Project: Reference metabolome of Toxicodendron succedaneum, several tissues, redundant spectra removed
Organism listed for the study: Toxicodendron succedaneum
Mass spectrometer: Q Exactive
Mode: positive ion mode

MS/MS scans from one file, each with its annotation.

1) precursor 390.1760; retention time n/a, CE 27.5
85.029;121 (C4H5O2+)
97.029;33
121.065;70 (C8H9O+)
123.044;175 (C7H7O2+)
133.065;42 (C9H9O+)
147.044;141 (C9H7O2+)
149.060;525 (C9H9O2+)
165.091;64 (C10H13O2+)
175.076;111 (C11H11O2+)
193.086;1000 (C11H13O3+)
211.097;81 (C11H15O4+)
-> C17H28NO9+; most likely C17H24O9 as [M+NH4]+. No structure assigned. (p = 1.00)

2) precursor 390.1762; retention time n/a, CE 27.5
79.055;91 (C6H7+)
81.071;127 (C6H9+)
84.045;141
85.029;80 (C4H5O2+)
86.097;74
91.055;147 (C7H7+)
103.055;81 (C8H7+)
105.070;484 (C8H9+)
107.050;100 (C7H7O+)
115.054;113 (C9H7+)
118.041;59
119.049;69 (C8H7O+)
133.065;565 (C9H9O+)
138.055;208
144.065;59
147.044;229 (C9H7O2+)
161.060;1000 (C10H9O2+)
162.076;65 (C6H12NO4+)
193.086;611 (C11H13O3+)
201.124;71
210.112;107 (C11H16NO3+)
236.164;62 (C14H22NO2+)
-> Ion formula C17H28NO9+; adduct and structure open. (p = 1.00)

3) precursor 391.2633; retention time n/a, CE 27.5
67.055;179 (C5H7+)
79.055;291 (C6H7+)
81.071;389 (C6H9+)
91.055;328 (C7H7+)
93.070;369 (C7H9+)
95.050;373 (C6H7O+)
95.086;201 (C7H11+)
105.070;687 (C8H9+)
107.086;264 (C8H11+)
119.086;534 (C9H11+)
121.101;185 (C9H13+)
131.086;256 (C10H11+)
133.101;178 (C10H13+)
143.085;286 (C11H11+)
145.101;462 (C11H13+)
157.101;375 (C12H13+)
169.101;276 (C13H13+)
183.117;206 (C14H15+)
195.117;200 (C15H15+)
207.117;206 (C16H15+)
373.252;206 (C27H33O+ loss of H2O)
391.264;1000 (precursor)
-> Precursor ion composition C27H35O2+; no structure assigned.

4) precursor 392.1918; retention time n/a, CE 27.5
79.055;40 (C6H7+)
85.029;97 (C4H5O2+)
103.055;35
107.050;385 (C7H7O+)
110.060;114
121.029;54 (C7H5O2+)
135.081;110 (C9H11O+)
137.060;32
163.075;303 (C10H11O2+)
167.071;800 (C9H11O3+)
185.071;37
195.102;249 (C11H15O3+)
213.112;1000 (C11H17O4+)
231.077;54
-> C17H30NO9+; most likely C17H26O9 as [M+NH4]+. No structure assigned. Likely class: Organooxygen compounds. (p = 0.99).
Ranked candidates for C17H26O9 [M+NH4]+: Dihydrosyringin, COc1cc(CCCO)cc(OC)c1OC1OC(CO)C(O)C(O)C1O 0.47; not listed 0.53

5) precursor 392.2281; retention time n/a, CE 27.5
55.055;53 (C4H7+)
69.034;49 (C4H5O+)
69.071;73 (C5H9+)
79.055;78 (C6H7+)
81.071;192 (C6H9+)
83.086;62 (C6H11+)
85.029;137 (C4H5O2+)
85.066;1000 (C5H9O+)
86.097;50
93.070;155 (C7H9+)
95.086;42 (C7H11+)
97.065;259 (C6H9O+)
105.071;48 (C8H9+)
107.086;138 (C8H11+)
119.086;55 (C9H11+)
121.102;504 (C9H13+)
149.133;244 (C11H17+)
159.117;110 (C12H15+)
167.143;105 (C11H19O+)
177.128;259 (C12H17O+)
195.138;636 (C12H19O2+)
213.149;254 (C12H21O3+)
-> C18H34NO8+; most likely C18H30O8 as [M+NH4]+. No structure assigned. (p = 0.99)

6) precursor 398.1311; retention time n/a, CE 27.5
85.029;49 (C4H5O2+)
113.024;40 (C5H5O3+)
136.062;128 (C5H6N5+)
162.078;301 (C7H8N5+)
188.057;320 (C8H6N5O+)
206.068;206 (C8H8N5O2+)
220.083;62
248.078;41 (C10H10N5O3+)
266.089;1000 (C10H12N5O4+)
398.131;236 (precursor)
-> C15H20N5O8+; most likely C15H19N5O8 as [M+H]+. No structure assigned. Likely class: Purine nucleosides. (p = 0.99).
Ranked candidates for C15H19N5O8 [M+H]+: COC(=O)C(CC(=O)O)Nc1ncnc2c1ncn2C1OC(CO)C(O)C1O (in silico) 0.16; COC(=O)CC(Nc1ncnc2c1ncn2C1OC(CO)C(O)C1O)C(=O)O (in silico) 0.06; not listed 0.78

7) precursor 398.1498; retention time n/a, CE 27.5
134.046;94 (C5H4N5+)
165.023;59 (C6H5N4S+)
182.050;1000 (C6H8N5S+)
194.050;33
231.070;66 (C11H11N4S+)
248.097;98 (C11H14N5S+)
266.107;806 (C11H16N5OS+)
398.150;312 (precursor)
-> C16H24N5O5S+; most likely C16H23N5O5S as [M+H]+. No structure assigned. Likely class: Purine nucleosides. (p = 0.99).
Ranked candidates for C16H23N5O5S [M+H]+: 2-Methylthioribosyl-trans-zeatin, CSc1nc(NCC=C(C)CO)c2ncn(C3OC(CO)C(O)C3O)c2n1 0.48; CSc1nc(NC(O)C=C(C)C)c2ncn(C3OC(CO)C(O)C3O)c2n1 0.04; not listed 0.48

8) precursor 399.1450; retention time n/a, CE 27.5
56.050;145 (C3H6N+)
56.966;120
69.034;138 (C4H5O+)
85.029;161 (C4H5O2+)
97.029;838 (C5H5O2+)
98.976;370
102.055;307 (C4H8NO2+)
116.986;131
119.019;178
136.062;1000 (C5H6N5+)
153.018;160 (C7H5O4+)
158.997;142
211.009;137
219.017;168
237.027;173
247.029;111 (C12H9NO3S+•)
250.094;820 (C10H12N5O3+)
255.036;106
279.038;130
298.097;134 (C11H16N5O3S+)
339.058;240
357.068;172
-> Ion formula C15H23N6O5S+; adduct and structure open. Likely class: 5'-deoxyribonucleosides. (p = 1.00)

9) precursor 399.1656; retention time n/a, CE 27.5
68.998;130 (C3HO2+)
69.034;270 (C4H5O+)
79.055;141 (C6H7+)
81.034;238 (C5H5O+)
81.071;441 (C6H9+)
85.029;439 (C4H5O2+)
87.008;173 (C3H3O3+)
91.055;172 (C7H7+)
93.071;1000 (C7H9+)
95.086;150 (C7H11+)
97.029;190 (C5H5O2+)
105.070;279 (C8H9+)
107.086;122 (C8H11+)
109.029;180 (C6H5O2+)
119.086;118 (C9H11+)
123.117;223 (C9H15+)
127.039;282 (C6H7O3+)
133.102;154 (C10H13+)
149.096;153 (C10H13O+)
151.112;150 (C10H15O+)
163.112;116 (C11H15O+)
237.148;127 (C14H21O3+)
-> Ion formula C19H27O9+; adduct and structure open. (p = 0.96)

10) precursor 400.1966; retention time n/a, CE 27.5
55.055;39
69.034;94 (C4H5O+)
70.066;49 (C4H8N+)
72.081;45 (C4H10N+)
73.066;37
81.034;41 (C5H5O+)
85.029;155 (C4H5O2+)
97.029;72 (C5H5O2+)
103.055;50 (C8H7+)
105.070;61 (C8H9+)
117.070;44 (C9H9+)
120.081;431 (C8H10N+)
127.039;36
131.049;34
148.076;102 (C9H10NO+)
174.128;422 (C12H16N+)
192.138;334 (C12H18NO+)
194.081;65 (C10H12NO3+)
220.133;135 (C13H18NO2+)
222.076;37
238.144;1000 (C13H20NO3+)
400.198;75 (precursor)
-> C19H30NO8+; most likely C19H29NO8 as [M+H]+. No structure assigned. (p = 0.98)

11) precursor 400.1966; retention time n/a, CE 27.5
55.055;39
69.034;94 (C4H5O+)
70.066;49 (C4H8N+)
72.081;45 (C4H10N+)
73.066;37
81.034;41 (C5H5O+)
85.029;155 (C4H5O2+)
97.029;72 (C5H5O2+)
103.055;50 (C8H7+)
105.070;61 (C8H9+)
117.070;44 (C9H9+)
120.081;431 (C8H10N+)
127.039;36
131.049;34
148.076;102 (C9H10NO+)
174.128;422 (C12H16N+)
192.138;334 (C12H18NO+)
194.081;65 (C10H12NO3+)
220.133;135 (C13H18NO2+)
222.076;37
238.144;1000 (C13H20NO3+)
400.198;75 (precursor)
-> C19H30NO8+; most likely C19H29NO8 as [M+H]+. No structure assigned. (p = 0.98)

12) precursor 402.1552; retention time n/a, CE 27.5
69.913;60
91.055;349 (C7H7+)
107.050;61 (C7H7O+)
119.049;266 (C8H7O+)
119.086;250 (C9H11+)
123.044;37
133.065;56 (C9H9O+)
136.076;1000 (C8H10NO+)
147.044;37
147.081;371 (C10H11O+)
151.039;53 (C8H7O3+)
157.065;45 (C11H9O+)
159.080;43 (C11H11O+)
161.060;56 (C10H9O2+)
175.076;193 (C11H11O2+)
177.091;616 (C11H13O2+)
202.086;39
203.071;218 (C12H11O3+)
221.081;86 (C12H13O4+)
320.128;43 (C20H18NO3+ loss of CH6O4)
338.139;766 (C20H20NO4+ loss of CH2O2 + H2O)
356.150;138 (C20H22NO5+ loss of CH2O2)
-> C21H24NO7+; most likely C21H23NO7 as [M+H]+. No structure assigned. Likely class: Carboxylic acids and derivatives. (p = 0.95)

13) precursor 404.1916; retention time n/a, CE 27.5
69.034;126 (C4H5O+)
71.050;119
79.055;113 (C6H7+)
81.071;356 (C6H9+)
85.029;146
91.055;196 (C7H7+)
93.071;373 (C7H9+)
95.086;85 (C7H11+)
97.029;193 (C5H5O2+)
99.045;428
105.070;668 (C8H9+)
107.086;253 (C8H11+)
111.081;236 (C7H11O+)
133.101;926 (C10H13+)
143.086;90 (C11H11+)
151.112;91
161.096;1000 (C11H13O+)
163.112;155 (C11H15O+)
179.107;453 (C11H15O2+)
189.091;358 (C12H13O2+)
207.102;279 (C12H15O3+)
225.112;990 (C12H17O4+)
-> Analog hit: Deoxyloganic acid (Not validated) | CC1CCC2C(C(=O)O)=COC(OC3OC(CO)C(O)C(O)C3O)C12 | [M+NH4]+ | delta +26.0157 | +C2H2. (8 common, 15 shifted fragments) Likely C18H26O9, observed as [M+NH4]+. The formula is firmer than the structure.

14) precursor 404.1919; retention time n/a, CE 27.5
69.034;136 (C4H5O+)
71.050;128
81.071;371 (C6H9+)
85.029;206
91.055;281 (C7H7+)
93.071;309 (C7H9+)
97.029;183 (C5H5O2+)
99.045;403
105.070;573 (C8H9+)
107.086;193 (C8H11+)
109.065;104 (C7H9O+)
111.081;215 (C7H11O+)
133.065;108 (C9H9O+)
133.101;870 (C10H13+)
137.060;134
143.086;123 (C11H11+)
161.096;907 (C11H13O+)
163.111;180 (C11H15O+)
179.107;404 (C11H15O2+)
189.091;344 (C12H13O2+)
207.102;256 (C12H15O3+)
225.112;1000 (C12H17O4+)
-> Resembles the [M+NH4]+ spectrum of Deoxyloganic acid (Not validated) (CC1CCC2C(C(=O)O)=COC(OC3OC(CO)C(O)C(O)C3O)C12, m/z 378.1759); the precursor differs by +C2H2. (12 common, 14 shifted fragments) So [M+NH4]+ of C18H26O9. Treat the relationship as a lead only.

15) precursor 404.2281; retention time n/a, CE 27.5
69.034;170 (C4H5O+)
70.066;212
81.071;189 (C6H9+)
85.029;574 (C4H5O2+)
86.097;748
91.055;210 (C7H7+)
93.070;175 (C7H9+)
105.070;299 (C8H9+)
107.086;157 (C8H11+)
119.086;187 (C9H11+)
121.102;157 (C9H13+)
123.117;242 (C9H15+)
133.065;202 (C9H9O+)
138.091;205
145.101;236 (C11H13+)
147.117;294 (C11H15+)
149.096;487 (C10H13O+)
167.107;330 (C10H15O2+)
171.117;171 (C13H15+)
189.128;1000 (C13H17O+)
207.138;623 (C13H19O2+)
242.174;201
-> Ion formula C19H34NO8+; adduct and structure open. Likely class: Prenol lipids. (p = 1.00)

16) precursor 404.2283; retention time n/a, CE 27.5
69.034;116 (C4H5O+)
81.071;85 (C6H9+)
85.029;245 (C4H5O2+)
91.055;90 (C7H7+)
93.070;175 (C7H9+)
97.029;124 (C5H5O2+)
105.070;150 (C8H9+)
107.086;166 (C8H11+)
119.086;115 (C9H11+)
121.101;93 (C9H13+)
127.039;84 (C6H7O3+)
133.101;108 (C10H13+)
139.112;141 (C9H15O+)
147.117;92 (C11H15+)
151.076;85 (C9H11O2+)
151.112;176 (C10H15O+)
161.133;129 (C12H17+)
189.128;250 (C13H17O+)
207.138;753 (C13H19O2+)
225.149;1000 (C13H21O3+)
387.202;122 (C19H31O8+ loss of NH3)
404.229;209 (precursor)
-> C19H34NO8+; most likely C19H30O8 as [M+NH4]+. No structure assigned. (p = 0.84)

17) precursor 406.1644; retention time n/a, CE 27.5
56.050;89 (C3H6N+)
57.034;68 (C3H5O+)
58.996;166 (C2H3S+)
76.022;279 (C2H6NS+)
81.071;246 (C6H9+)
84.045;390 (C4H6NO+)
86.991;99 (C3H3OS+)
87.027;78 (C4H7S+)
98.097;132 (C6H12N+)
102.056;60 (C4H8NO2+)
113.043;71 (C6H9S+)
116.017;282 (C4H6NOS+)
130.050;81 (C5H8NO3+)
144.011;112 (C5H6NO2S+)
156.084;269 (C8H14NS+)
156.102;110 (C8H14NO2+)
157.068;81 (C8H13OS+)
162.022;255 (C5H8NO3S+)
174.095;151 (C8H16NOS+)
179.049;98
216.069;67 (C9H14NO3S+)
259.111;1000 (C11H19N2O3S+)
-> C16H28N3O7S+; most likely C16H27N3O7S as [M+H]+. No structure assigned. Likely class: Carboxylic acids and derivatives. (p = 0.93).
Ranked candidates for C16H27N3O7S [M+H]+: CCCC(CC=O)SCC(NC(=O)CCC(N)C(=O)O)C(=O)NCC(=O)O 0.30; not listed 0.70

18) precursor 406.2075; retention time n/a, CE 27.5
61.029;67 (C2H5O2+)
67.055;85 (C5H7+)
69.034;107 (C4H5O+)
81.070;100 (C6H9+)
85.029;304 (C4H5O2+)
93.070;282 (C7H9+)
97.029;98 (C5H5O2+)
97.065;84 (C6H9O+)
99.045;223 (C5H7O2+)
105.070;235 (C8H9+)
107.086;220 (C8H11+)
119.086;179 (C9H11+)
121.065;166 (C8H9O+)
121.101;521 (C9H13+)
135.117;110 (C10H15+)
145.101;292 (C11H13+)
163.112;697 (C11H15O+)
181.123;418 (C11H17O2+)
191.107;562 (C12H15O2+)
209.117;529 (C12H17O3+)
227.128;1000 (C12H19O4+)
259.111;70
-> C18H32NO9+; most likely C18H28O9 as [M+NH4]+. No structure assigned. (p = 0.96).
Ranked candidates for C18H28O9 [M+NH4]+: 12:4+3O fatty acyl hexoside, O=C(O)CC1CCC(=O)C1CC=CCCOC1OC(CO)C(O)C(O)C1O 0.06; CC=CC(CC1C(=O)CCC1CC(=O)O)OC1OC(CO)C(O)C(O)C1O 0.05; not listed 0.89

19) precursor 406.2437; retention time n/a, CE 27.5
79.055;159 (C6H7+)
81.071;344 (C6H9+)
107.086;229 (C8H11+)
109.065;335 (C7H9O+)
109.102;154 (C8H13+)
119.086;147 (C9H11+)
121.065;123 (C8H9O+)
121.101;146 (C9H13+)
137.060;199 (C8H9O2+)
137.096;103 (C9H13O+)
151.112;196 (C10H15O+)
159.081;104 (C11H11O+)
163.148;106 (C12H19+)
173.133;196 (C13H17+)
191.143;455 (C13H19O+)
199.112;101 (C14H15O+)
209.154;262 (C13H21O2+)
215.108;101 (C14H15O2+)
217.123;180 (C14H17O2+)
227.164;1000 (C13H23O3+)
245.118;310
254.102;194
-> C19H36NO8+; most likely C19H32O8 as [M+NH4]+. No structure assigned. (p = 0.99)

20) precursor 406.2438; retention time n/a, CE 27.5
69.034;58 (C4H5O+)
71.050;73 (C4H7O+)
81.071;81 (C6H9+)
85.029;102 (C4H5O2+)
95.086;70 (C7H11+)
105.070;68 (C8H9+)
107.086;127 (C8H11+)
109.102;99 (C8H13+)
119.086;54 (C9H11+)
121.101;682 (C9H13+)
133.101;88 (C10H13+)
137.096;72 (C9H13O+)
139.112;57 (C9H15O+)
147.117;76 (C11H15+)
149.132;110 (C11H17+)
151.112;123 (C10H15O+)
163.148;79 (C12H19+)
173.133;133 (C13H17+)
191.143;400 (C13H19O+)
209.154;215 (C13H21O2+)
227.164;1000 (C13H23O3+)
259.111;61
-> C19H36NO8+; most likely C19H32O8 as [M+NH4]+. No structure assigned. (p = 0.97)

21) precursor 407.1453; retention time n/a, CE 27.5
227.081;145 (C13H11N2O2+)
237.102;129 (C15H13N2O+)
241.098;153 (C14H13N2O2+)
251.082;149
265.097;135 (C16H13N2O2+)
269.092;362 (C15H13N2O3+)
273.087;117 (C14H13N2O4+)
279.077;253 (C16H11N2O3+)
283.107;128 (C16H15N2O3+)
293.092;204 (C17H13N2O3+)
297.087;548 (C16H13N2O4+)
315.098;319 (C16H15N2O5+ loss of C3H8O3)
317.113;114 (C16H17N2O5+ loss of C3H6O3)
329.113;112 (C17H17N2O5+ loss of C2H6O3)
333.108;173 (C16H17N2O6+ loss of C3H6O2)
339.097;356 (C18H15N2O5+ loss of CH8O3)
345.109;175 (C17H17N2O6+ loss of C2H6O2)
357.109;155 (C18H17N2O6+ loss of CH6O2)
371.124;195 (C19H19N2O6+ loss of 2 H2O)
375.119;129 (C18H19N2O7+ loss of CH4O)
389.134;1000 (C19H21N2O7+ loss of H2O)
407.144;609 (precursor)
-> C19H23N2O8+; most likely C19H22N2O8 as [M+H]+. No structure assigned. (p = 0.92)

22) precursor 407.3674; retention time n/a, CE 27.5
67.055;289 (C5H7+)
69.071;524 (C5H9+)
79.055;171 (C6H7+)
81.071;1000 (C6H9+)
83.086;176 (C6H11+)
93.070;380 (C7H9+)
95.086;668 (C7H11+)
105.070;375 (C8H9+)
107.086;502 (C8H11+)
109.102;471 (C8H13+)
113.000;173
119.086;407 (C9H11+)
121.102;379 (C9H13+)
123.117;264 (C9H15+)
133.101;243 (C10H13+)
135.117;237 (C10H15+)
145.101;259 (C11H13+)
147.117;283 (C11H15+)
159.117;358 (C12H15+)
161.132;185 (C12H17+)
173.132;240 (C13H17+)
407.368;963 (precursor)
-> Ion formula C30H47+; adduct and structure open. (p = 0.97)

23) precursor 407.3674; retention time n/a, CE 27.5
67.055;172 (C5H7+)
69.071;182 (C5H9+)
81.071;319 (C6H9+)
93.071;166 (C7H9+)
95.086;594 (C7H11+)
105.070;238 (C8H9+)
107.086;329 (C8H11+)
109.102;400 (C8H13+)
119.086;325 (C9H11+)
121.101;289 (C9H13+)
123.117;155 (C9H15+)
133.101;216 (C10H13+)
135.117;189 (C10H15+)
147.117;210 (C11H15+)
159.117;158 (C12H15+)
161.133;171 (C12H17+)
189.164;202 (C14H21+)
191.180;137 (C14H23+)
203.180;165 (C15H23+)
215.180;135 (C16H23+)
217.195;124 (C16H25+)
407.367;1000 (precursor)
-> Ion formula C30H47+; adduct and structure open. (p = 0.97)

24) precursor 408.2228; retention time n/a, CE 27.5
55.055;97 (C4H7+)
67.055;141 (C5H7+)
69.034;64 (C4H5O+)
69.071;77 (C5H9+)
79.055;79 (C6H7+)
81.071;435 (C6H9+)
83.086;69 (C6H11+)
85.029;188 (C4H5O2+)
91.055;160 (C7H7+)
93.070;88 (C7H9+)
95.086;114 (C7H11+)
105.070;295 (C8H9+)
107.086;101 (C8H11+)
119.086;198 (C9H11+)
121.101;228 (C9H13+)
123.117;230 (C9H15+)
147.117;643 (C11H15+)
165.127;426 (C11H17O+)
183.138;242 (C11H19O2+)
193.123;81 (C12H17O2+)
229.121;67
229.144;1000 (C12H21O4+)
-> C18H34NO9+; most likely C18H30O9 as [M+NH4]+. No structure assigned. (p = 0.99)

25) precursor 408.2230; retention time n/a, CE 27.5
55.019;72
69.034;64 (C4H5O+)
69.071;86 (C5H9+)
81.034;51 (C5H5O+)
81.071;224 (C6H9+)
85.029;121 (C4H5O2+)
93.071;111 (C7H9+)
97.065;70 (C6H9O+)
105.070;131 (C8H9+)
107.086;71 (C8H11+)
109.065;157 (C7H9O+)
109.102;64 (C8H13+)
119.086;202 (C9H11+)
121.101;84 (C9H13+)
137.096;205 (C9H13O+)
147.117;128 (C11H15+)
155.107;53
165.127;53 (C11H17O+)
175.112;235 (C12H15O+)
193.123;654 (C12H17O2+)
211.133;1000 (C12H19O3+)
229.143;78 (C12H21O4+)
-> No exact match. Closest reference: a known compound, CC(=O)CCC1=C(C)C(OC2OC(CO)C(O)C(O)C2O)C(O)CC1(C)C ([M+NH4]+ 406.2435), shifted by +1.9793 (+O -CH2). (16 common, 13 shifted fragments) That gives C18H30O9 ([M+NH4]+). The scaffold is a hypothesis.
